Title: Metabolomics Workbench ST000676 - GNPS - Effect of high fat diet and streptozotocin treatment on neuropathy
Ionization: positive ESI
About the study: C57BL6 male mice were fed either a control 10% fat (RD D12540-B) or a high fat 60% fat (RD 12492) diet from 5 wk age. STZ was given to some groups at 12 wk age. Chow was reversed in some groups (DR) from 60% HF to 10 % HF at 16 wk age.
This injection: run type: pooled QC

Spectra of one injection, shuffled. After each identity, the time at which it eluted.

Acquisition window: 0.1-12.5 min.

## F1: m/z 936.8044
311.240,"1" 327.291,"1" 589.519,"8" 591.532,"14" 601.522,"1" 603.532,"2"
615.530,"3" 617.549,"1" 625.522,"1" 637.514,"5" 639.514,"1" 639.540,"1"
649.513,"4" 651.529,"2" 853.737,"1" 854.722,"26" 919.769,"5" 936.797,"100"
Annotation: Ion formula C60H106NO6+; adduct and structure open. Retention 10.4 min.

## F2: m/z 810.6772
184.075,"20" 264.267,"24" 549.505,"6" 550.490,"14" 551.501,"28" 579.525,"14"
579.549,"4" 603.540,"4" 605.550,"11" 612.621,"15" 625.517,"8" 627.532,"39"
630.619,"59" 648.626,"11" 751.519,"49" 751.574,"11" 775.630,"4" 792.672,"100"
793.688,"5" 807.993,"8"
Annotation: Likely formula C48H91NO8 ([M+H]+, ion C48H92NO8+). Retention 9.5 min.

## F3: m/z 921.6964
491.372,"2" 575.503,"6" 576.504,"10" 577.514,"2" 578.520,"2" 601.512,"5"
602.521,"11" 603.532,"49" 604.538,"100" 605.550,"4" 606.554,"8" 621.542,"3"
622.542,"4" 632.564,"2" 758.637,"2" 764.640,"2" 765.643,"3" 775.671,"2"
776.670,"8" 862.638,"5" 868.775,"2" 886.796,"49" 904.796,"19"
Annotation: Ion formula probably C59H94NaO6+. Retention 9.7 min.

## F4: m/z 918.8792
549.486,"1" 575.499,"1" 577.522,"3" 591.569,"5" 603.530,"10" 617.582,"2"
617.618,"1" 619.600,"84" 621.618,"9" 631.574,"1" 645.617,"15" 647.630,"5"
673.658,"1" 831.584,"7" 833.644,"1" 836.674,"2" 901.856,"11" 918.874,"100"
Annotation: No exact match. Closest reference: TG 56:2 ([M+NH4]+ 932.8641), shifted by -13.9793 (+H2 -O). So [M+NH4]+ of C59H112O5. Probably a carbonyl reduced to CH2; the site is not known. The link is tentative. Retention 11.5 min.

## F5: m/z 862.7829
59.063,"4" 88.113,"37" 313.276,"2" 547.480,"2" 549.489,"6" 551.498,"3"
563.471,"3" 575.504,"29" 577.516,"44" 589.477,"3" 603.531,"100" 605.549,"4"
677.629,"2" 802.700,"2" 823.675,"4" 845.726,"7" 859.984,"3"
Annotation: Ion formula C54H104NO6+; adduct and structure open. Retention 9.9 min.

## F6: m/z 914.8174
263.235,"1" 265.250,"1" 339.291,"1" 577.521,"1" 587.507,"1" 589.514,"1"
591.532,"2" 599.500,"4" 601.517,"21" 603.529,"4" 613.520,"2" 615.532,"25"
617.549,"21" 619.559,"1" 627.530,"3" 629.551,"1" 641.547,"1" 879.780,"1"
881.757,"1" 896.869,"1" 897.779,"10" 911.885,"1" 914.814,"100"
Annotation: Ion formula C58H108NO6+; adduct and structure open. Retention 10.6 min.

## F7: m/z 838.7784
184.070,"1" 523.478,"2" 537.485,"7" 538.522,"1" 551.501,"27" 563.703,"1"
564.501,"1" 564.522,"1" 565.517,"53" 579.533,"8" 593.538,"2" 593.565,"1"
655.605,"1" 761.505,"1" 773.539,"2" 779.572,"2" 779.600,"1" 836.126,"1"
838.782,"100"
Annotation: Ion formula probably C52H104NO6+. Retention 10.7 min.

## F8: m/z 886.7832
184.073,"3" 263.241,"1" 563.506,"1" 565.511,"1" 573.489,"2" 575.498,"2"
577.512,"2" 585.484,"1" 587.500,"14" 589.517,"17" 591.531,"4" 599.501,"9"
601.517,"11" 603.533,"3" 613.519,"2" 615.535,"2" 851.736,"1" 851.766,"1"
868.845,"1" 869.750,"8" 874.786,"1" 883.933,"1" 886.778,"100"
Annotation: Ion formula C56H104NO6+; adduct and structure open. Retention 10.4 min.

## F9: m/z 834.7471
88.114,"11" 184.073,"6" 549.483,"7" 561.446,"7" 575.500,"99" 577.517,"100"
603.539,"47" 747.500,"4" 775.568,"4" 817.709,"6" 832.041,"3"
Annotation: Ion formula C52H100NO6+; adduct and structure open. Likely class: Glycerolipids. Retention 9.6 min.

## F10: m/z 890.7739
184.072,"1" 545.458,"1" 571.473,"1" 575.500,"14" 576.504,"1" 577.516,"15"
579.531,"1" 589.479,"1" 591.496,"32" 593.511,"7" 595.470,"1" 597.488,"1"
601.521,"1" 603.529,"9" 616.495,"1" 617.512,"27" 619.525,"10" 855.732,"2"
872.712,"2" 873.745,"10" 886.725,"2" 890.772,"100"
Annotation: TG 52:3;O, C55H100O7, [M+NH4]+ (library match). Retention 9.5 min.

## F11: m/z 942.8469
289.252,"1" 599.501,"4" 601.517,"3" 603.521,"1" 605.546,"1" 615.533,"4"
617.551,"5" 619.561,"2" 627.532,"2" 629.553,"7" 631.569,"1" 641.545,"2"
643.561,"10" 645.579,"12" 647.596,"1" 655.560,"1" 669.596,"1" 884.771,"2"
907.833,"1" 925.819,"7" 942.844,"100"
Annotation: Level 3: TG 57:4 | C60H108O6 | [M+NH4]+. Retention 10.8 min.

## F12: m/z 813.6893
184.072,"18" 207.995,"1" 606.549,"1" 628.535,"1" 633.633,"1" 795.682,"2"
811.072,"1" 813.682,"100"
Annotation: Likely formula C47H93N2O6P ([M+H]+, ion C47H94N2O6P+). Likely class: Sphingolipids. Retention 12.2 min.

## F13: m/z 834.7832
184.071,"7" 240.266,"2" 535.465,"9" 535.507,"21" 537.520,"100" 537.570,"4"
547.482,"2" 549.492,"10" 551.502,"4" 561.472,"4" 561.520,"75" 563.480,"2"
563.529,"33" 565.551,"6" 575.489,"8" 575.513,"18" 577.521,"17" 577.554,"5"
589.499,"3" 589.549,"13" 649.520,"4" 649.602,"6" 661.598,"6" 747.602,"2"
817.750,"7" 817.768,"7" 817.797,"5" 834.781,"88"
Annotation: Ion formula C53H104NO5+; adduct and structure open. Retention 10.8 min.

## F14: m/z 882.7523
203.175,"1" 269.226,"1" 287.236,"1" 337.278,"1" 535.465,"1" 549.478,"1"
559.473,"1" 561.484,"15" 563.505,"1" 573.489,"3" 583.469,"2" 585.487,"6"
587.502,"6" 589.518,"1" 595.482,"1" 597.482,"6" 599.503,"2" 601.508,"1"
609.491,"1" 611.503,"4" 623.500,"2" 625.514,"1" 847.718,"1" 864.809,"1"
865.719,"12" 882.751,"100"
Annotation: Ion formula C56H100NO6+; adduct and structure open. Retention 10.0 min.

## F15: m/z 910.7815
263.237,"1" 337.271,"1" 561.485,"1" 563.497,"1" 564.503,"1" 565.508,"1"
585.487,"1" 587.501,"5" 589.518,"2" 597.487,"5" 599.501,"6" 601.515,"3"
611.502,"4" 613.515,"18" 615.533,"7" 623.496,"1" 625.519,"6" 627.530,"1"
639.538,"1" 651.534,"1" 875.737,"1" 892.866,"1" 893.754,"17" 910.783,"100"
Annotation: [M+NH4]+ of TG 55:6, C58H100O6 (rule-based lipid annotation). Retention 10.2 min.
